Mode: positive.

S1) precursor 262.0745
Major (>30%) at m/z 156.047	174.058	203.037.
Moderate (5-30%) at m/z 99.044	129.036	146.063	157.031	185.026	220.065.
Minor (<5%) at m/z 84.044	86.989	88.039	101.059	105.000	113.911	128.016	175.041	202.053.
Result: Ion C10H16NO5S+, likely [M+H]+ of C10H15NO5S; structure open. (p = 0.98). Eluted at 129 s.
Peak assignments: 203.037 C8H11O4S+ (C2H5NO lost); 185.026 C8H9O3S+ (C2H7NO2 lost); 174.058 C7H12NO2S+ (C3H4O3 lost); 157.031 C7H9O2S+; 156.047 C7H10NOS+; 146.063 C6H12NOS+; 129.036 C6H9OS+; 99.044 C5H7O2+; 88.039 C3H6NO2+; 84.044 C4H6NO+

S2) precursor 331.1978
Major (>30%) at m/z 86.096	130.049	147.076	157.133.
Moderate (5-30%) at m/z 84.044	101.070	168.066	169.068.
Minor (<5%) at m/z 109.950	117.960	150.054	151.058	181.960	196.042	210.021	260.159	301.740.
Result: Ion C14H27N4O5+, likely [M+H]+ of C14H26N4O5; structure open. Class: Polypeptides. (p = 0.97). Eluted at 175 s.
Ranked candidates for C14H26N4O5 [M+H]+: Ala-Leu-Gln, CC(C)CC(NC(=O)C(C)N)C(=O)NC(CCC(N)=O)C(=O)O (25%); Ala-Ile-Gln, CCC(C)C(NC(=O)C(C)N)C(=O)NC(CCC(N)=O)C(=O)O (11%); something else (64%)
Peak assignments: 168.066 C8H10NO3+; 157.133 C8H17N2O+; 147.076 C5H11N2O3+; 130.049 C5H8NO3+; 101.070 C4H9N2O+; 86.096 C5H12N+; 84.044 C4H6NO+

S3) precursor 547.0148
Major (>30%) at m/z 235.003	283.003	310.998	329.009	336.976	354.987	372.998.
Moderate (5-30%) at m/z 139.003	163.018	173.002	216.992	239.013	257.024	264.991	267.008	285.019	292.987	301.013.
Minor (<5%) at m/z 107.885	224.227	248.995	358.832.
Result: Unknown. Eluted at 175 s.

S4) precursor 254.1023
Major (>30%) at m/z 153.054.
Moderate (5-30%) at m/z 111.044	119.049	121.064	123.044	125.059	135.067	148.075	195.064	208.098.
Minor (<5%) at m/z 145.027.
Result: Ion C12H16NO5+, likely [M+H]+ of C12H15NO5; structure open. (p = 0.89). Eluted at 179 s.
Ranked candidates for C12H15NO5 [M+H]+: N-Acetylvanilalanine, COc1cc(CC(NC(C)=O)C(=O)O)ccc1O (27%); 2-acetamido-3-(3-hydroxy-4-methoxyphenyl)propanoic acid, COc1ccc(CC(NC(C)=O)C(=O)O)cc1O (3%); something else (70%)
Peak assignments: 195.064 C10H11O4+ (C2H5NO lost); 153.054 C8H9O3+; 148.075 C9H10NO+; 145.027 C9H5O2+; 125.059 C7H9O2+; 123.044 C7H7O2+; 121.064 C8H9O+; 119.049 C8H7O+; 111.044 C6H7O2+

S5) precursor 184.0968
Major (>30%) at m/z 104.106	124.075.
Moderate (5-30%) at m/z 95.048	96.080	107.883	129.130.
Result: Ion formula C9H14NO3+; adduct and structure open. (p = 0.99). Eluted at 184 s.
Peak assignments: 124.075 C7H10NO+ (C2H4O2 lost); 96.080 C6H10N+ (C3H4O3 lost); 95.048 C6H7O+ (C3H7NO2 lost)

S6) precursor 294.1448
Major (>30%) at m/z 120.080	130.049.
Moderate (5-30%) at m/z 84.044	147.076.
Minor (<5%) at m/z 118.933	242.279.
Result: Phe-Gln, NC(=O)CCC(NC(=O)C(N)Cc1ccccc1)C(=O)O or a close isomer (C14H19N3O4, [M+H]+). Class: Carboxylic acids and derivatives. (p = 0.90). Eluted at 186 s.
Ranked candidates for C14H19N3O4 [M+H]+: Phe-Gln, NC(=O)CCC(NC(=O)C(N)Cc1ccccc1)C(=O)O (90%); something else (10%)
Peak assignments: 147.076 C5H11N2O3+; 130.049 C5H8NO3+; 120.080 C8H10N+; 84.044 C4H6NO+

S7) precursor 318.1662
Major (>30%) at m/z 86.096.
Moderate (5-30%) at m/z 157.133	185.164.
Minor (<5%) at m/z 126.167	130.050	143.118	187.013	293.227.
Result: Ion C13H24N3O6+, likely [M+H]+ of C13H23N3O6; structure open. (p = 0.93). Eluted at 203 s.
Peak assignments: 185.164 C10H21N2O+; 157.133 C8H17N2O+; 143.118 C7H15N2O+; 86.096 C5H12N+

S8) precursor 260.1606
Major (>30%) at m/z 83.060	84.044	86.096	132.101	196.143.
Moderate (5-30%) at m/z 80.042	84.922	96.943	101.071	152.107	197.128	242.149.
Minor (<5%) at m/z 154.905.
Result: Ion C11H22N3O4+, likely [M+H]+ of C11H21N3O4; structure open. Class: Carboxylic acids and derivatives. (p = 0.99). Eluted at 248 s.
Ranked candidates for C11H21N3O4 [M+H]+: Gln-Leu, CC(C)CC(NC(=O)C(N)CCC(N)=O)C(=O)O (8%); Gln-Ile, CCC(C)C(NC(=O)C(N)CCC(N)=O)C(=O)O (3%); something else (89%)
Peak assignments: 242.149 C11H20N3O3+ (H2O lost); 197.128 C10H17N2O2+ (CH5NO2 lost); 196.143 C10H18N3O+ (CH2O2 + H2O lost); 152.107 C9H14NO+; 132.101 C6H14NO2+; 101.071 C4H9N2O+; 86.096 C5H12N+; 84.044 C4H6NO+; 83.060 C4H7N2+

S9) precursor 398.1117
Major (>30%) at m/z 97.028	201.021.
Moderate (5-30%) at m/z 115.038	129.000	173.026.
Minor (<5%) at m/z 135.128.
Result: Tentative composition C14H24NO10S+. (p = 0.53). Eluted at 321 s.
Peak assignments: 201.021 C8H9O4S+; 173.026 C7H9O3S+; 129.000 C5H5O2S+; 115.038 C5H7O3+; 97.028 C5H5O2+

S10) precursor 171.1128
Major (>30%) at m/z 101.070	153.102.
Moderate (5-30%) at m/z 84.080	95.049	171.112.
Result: Ion C8H15N2O2+, likely [M+H]+ of C8H14N2O2; structure open. (p = 0.99). Eluted at 321 s.
Peak assignments: 171.112 precursor; 153.102 C8H13N2O+ (H2O lost); 101.070 C4H9N2O+ (C4H6O lost); 95.049 C6H7O+ (C2H8N2O lost); 84.080 C5H10N+ (C3H5NO2 lost)

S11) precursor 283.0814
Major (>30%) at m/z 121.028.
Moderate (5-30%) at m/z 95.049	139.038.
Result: Ion formula C13H15O7+; adduct and structure open. (p = 0.98). Eluted at 328 s.
Peak assignments: 139.038 C7H7O3+; 121.028 C7H5O2+; 95.049 C6H7O+

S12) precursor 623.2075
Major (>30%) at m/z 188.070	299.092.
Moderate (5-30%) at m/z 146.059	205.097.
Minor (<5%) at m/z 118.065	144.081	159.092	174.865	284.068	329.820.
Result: Not annotated. Eluted at 334 s.

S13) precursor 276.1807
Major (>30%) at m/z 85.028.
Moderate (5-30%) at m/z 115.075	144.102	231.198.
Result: Ion formula C13H26NO5+; adduct and structure open. Class: Fatty Acyls. (p = 0.98). Eluted at 339 s.
Peak assignments: 144.102 C7H14NO2+; 115.075 C6H11O2+; 85.028 C4H5O2+

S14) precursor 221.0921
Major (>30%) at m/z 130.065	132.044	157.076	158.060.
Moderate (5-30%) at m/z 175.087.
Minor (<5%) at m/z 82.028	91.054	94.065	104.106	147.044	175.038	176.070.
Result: Ion C11H13N2O3+, likely [M+H]+ of C11H12N2O3; structure open. (p = 0.97). Eluted at 344 s.
Ranked candidates for C11H12N2O3 [M+H]+: Oxindolylalanine, NC(CC1C(=O)Nc2ccccc21)C(=O)O (39%); 2-amino-3-(3-hydroxyindol-3-yl)propanoic acid, NC(CC1(O)C=Nc2ccccc21)C(=O)O (5%); 2-(3-amino-2-oxo-3,4-dihydro-1H-quinolin-4-yl)acetic acid, NC1C(=O)Nc2ccccc2C1CC(=O)O (4%); NC1CC2(O)C(O)c3ccccc3N2C1=O (in silico) (3%); something else (49%)
Peak assignments: 175.087 C10H11N2O+ (CH2O2 lost); 158.060 C10H8NO+ (CH5NO2 lost); 157.076 C10H9N2+ (CH2O2 + H2O lost); 132.044 C8H6NO+ (C3H7NO2 lost); 130.065 C9H8N+ (C2H5NO3 lost)

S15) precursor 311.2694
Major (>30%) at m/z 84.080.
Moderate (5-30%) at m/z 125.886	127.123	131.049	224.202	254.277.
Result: Ion formula C18H35N2O2+; adduct and structure open. (p = 0.97). Eluted at 371 s.
Peak assignments: 131.049 C9H7O+; 127.123 C7H15N2+; 84.080 C5H10N+

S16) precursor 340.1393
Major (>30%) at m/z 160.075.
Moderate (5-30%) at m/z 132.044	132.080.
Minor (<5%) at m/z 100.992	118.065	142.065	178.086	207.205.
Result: Ion formula C16H22NO7+; adduct and structure open. (p = 1.00). Eluted at 377 s.
Peak assignments: 160.075 C10H10NO+; 132.080 C9H10N+; 132.044 C8H6NO+

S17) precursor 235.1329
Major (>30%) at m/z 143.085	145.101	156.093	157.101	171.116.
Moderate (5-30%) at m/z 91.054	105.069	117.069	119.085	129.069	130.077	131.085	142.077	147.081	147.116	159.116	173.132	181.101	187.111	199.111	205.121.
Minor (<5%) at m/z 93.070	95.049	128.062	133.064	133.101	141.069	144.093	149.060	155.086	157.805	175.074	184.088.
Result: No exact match. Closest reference: 2H-Cyclopropa[f]benzofuran-2-one, octahydro-5a-methyl-3-methylene-5-(3-oxobutyl)-, (3aR,4aS,5S,5aR,6aR)-, C=C1C(=O)OC2CC3(C)C(CCC(C)=O)C3CC12 ([M+H]+ 249.1485), shifted by -14.0157 (-CH2). Ion C14H19O3+, neutral C14H18O3. The link is tentative. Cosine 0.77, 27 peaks. Eluted at 430 s.
Peak assignments: 199.111 C14H15O+ (2 H2O lost); 181.101 C14H13+ (3 H2O lost); 175.074 C11H11O2+ (C3H8O lost); 171.116 C13H15+ (CH2O2 + H2O lost); 159.116 C12H15+ (C2H4O3 lost); 157.101 C12H13+ (C2H6O3 lost); 156.093 C12H12+•; 155.086 C12H11+ (C2H8O3 lost); 149.060 C9H9O2+ (C5H10O lost); 147.116 C11H15+ (C3H4O3 lost); 147.081 C10H11O+ (C4H8O2 lost); 145.101 C11H13+ (C3H6O3 lost); 143.085 C11H11+ (C3H8O3 lost); 142.077 C11H10+•; 141.069 C11H9+ (C3H10O3 lost); 133.101 C10H13+; 133.064 C9H9O+; 131.085 C10H11+; 130.077 C10H10+•; 129.069 C10H9+; 119.085 C9H11+; 117.069 C9H9+; 105.069 C8H9+; 95.049 C6H7O+; 91.054 C7H7+

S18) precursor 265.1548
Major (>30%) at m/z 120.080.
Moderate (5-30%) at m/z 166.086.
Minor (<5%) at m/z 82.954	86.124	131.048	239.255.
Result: Ion C14H21N2O3+, likely [M+H]+ of C14H20N2O3; structure open. (p = 0.93). Eluted at 434 s.
Ranked candidates for C14H20N2O3 [M+H]+: Valylphenylalanine, CC(C)C(N)C(=O)NC(Cc1ccccc1)C(=O)O (14%); 2-(5-aminopentanoylamino)-3-phenylpropanoic acid, NCCCCC(=O)NC(Cc1ccccc1)C(=O)O (4%); something else (82%)
Peak assignments: 166.086 C9H12NO2+ (C5H9NO lost); 131.048 C9H7O+; 120.080 C8H10N+

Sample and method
Organism: Sorghum bicolor
Instrument: Orbitrap Fusion
Strain: accession PI29
Material: root
Method: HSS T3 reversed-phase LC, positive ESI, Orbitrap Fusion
Data set: Sorghum Root Metabolomics
Repository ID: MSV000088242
